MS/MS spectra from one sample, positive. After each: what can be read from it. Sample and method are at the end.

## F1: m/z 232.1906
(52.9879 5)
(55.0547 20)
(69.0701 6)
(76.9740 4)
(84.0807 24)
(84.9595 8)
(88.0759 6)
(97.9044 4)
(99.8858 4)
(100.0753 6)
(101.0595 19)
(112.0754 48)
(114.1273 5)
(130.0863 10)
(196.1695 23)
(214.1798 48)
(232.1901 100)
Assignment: C12H26NO3+; most likely C12H25NO3 as [M+H]+. No structure assigned. Confidence 0.98. tR 2.7 min.

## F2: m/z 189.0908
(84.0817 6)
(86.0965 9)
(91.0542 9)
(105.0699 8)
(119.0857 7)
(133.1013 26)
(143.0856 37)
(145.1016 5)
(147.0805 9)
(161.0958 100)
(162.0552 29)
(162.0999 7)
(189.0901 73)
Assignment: Ion formula C12H13O2+; adduct and structure open. Confidence 1.00. tR 2.7 min.

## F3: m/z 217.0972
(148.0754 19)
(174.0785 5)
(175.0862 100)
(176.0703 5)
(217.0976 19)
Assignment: Ion C12H13N2O2+; neutral C12H12N2O2, RDBE 8; structure open. tR 2.8 min.

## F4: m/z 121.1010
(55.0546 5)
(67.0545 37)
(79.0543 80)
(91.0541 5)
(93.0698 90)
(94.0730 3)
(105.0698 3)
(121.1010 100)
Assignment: Ion formula C9H13+; adduct and structure open. Confidence 1.00. tR 2.7 min.

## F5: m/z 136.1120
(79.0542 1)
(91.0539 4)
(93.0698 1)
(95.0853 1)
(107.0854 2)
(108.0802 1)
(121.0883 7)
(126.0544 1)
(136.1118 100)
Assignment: Ion formula C9H14N+; adduct and structure open. Confidence 1.00. tR 2.9 min.

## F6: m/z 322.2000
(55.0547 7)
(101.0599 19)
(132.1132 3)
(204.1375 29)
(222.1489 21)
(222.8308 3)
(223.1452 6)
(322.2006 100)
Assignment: Ion formula C18H28NO4+; adduct and structure open. Confidence 1.00. tR 2.8 min.

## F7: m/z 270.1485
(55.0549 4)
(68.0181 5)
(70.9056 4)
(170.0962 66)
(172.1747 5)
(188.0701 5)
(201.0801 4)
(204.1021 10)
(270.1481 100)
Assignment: Ion formula C17H20NO2+; adduct and structure open. Confidence 0.99. tR 2.8 min.

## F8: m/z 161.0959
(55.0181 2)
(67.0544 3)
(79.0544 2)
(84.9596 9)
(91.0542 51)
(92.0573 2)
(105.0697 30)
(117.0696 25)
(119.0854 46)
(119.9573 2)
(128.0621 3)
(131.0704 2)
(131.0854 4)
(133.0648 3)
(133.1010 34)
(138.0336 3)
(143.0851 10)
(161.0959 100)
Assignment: Ion formula C11H13O+; adduct and structure open. Confidence 1.00. tR 2.7 min.

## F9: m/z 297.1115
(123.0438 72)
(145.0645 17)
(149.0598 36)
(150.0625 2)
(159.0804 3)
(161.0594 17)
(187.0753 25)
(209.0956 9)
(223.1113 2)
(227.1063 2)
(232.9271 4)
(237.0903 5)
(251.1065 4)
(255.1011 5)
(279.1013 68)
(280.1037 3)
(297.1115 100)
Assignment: Ion formula C18H17O4+; adduct and structure open. Confidence 1.00. tR 2.7 min.

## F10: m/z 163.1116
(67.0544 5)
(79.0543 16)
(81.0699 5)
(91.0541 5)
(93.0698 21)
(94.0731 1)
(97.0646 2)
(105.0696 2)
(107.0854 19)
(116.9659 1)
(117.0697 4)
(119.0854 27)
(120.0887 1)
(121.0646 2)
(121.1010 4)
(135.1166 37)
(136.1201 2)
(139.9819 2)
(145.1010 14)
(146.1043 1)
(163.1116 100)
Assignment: Ion formula C11H15O+; adduct and structure open. Confidence 1.00. tR 2.7 min.

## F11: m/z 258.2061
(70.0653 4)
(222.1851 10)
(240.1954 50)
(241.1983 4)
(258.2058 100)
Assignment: C14H28NO3+; most likely C14H27NO3 as [M+H]+. No structure assigned. Confidence 0.95. tR 2.7 min.
Structure candidates for C14H27NO3 [M+H]+, most likely first: 0.21 CC1NC(CCCCCCCC(=O)O)CCC1O; 0.79 not listed

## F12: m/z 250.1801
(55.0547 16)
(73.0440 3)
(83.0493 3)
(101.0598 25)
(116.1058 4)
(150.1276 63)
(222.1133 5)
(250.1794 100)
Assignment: Ion formula C15H24NO2+; adduct and structure open. Confidence 1.00. tR 2.9 min.

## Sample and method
Sample origin: Rattus
Mass spectrometer: Q Exactive
Preparation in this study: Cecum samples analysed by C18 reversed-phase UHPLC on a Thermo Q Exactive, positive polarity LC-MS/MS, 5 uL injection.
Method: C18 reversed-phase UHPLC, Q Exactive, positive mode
Material: cecum
Title: SEED - Rat Cecum
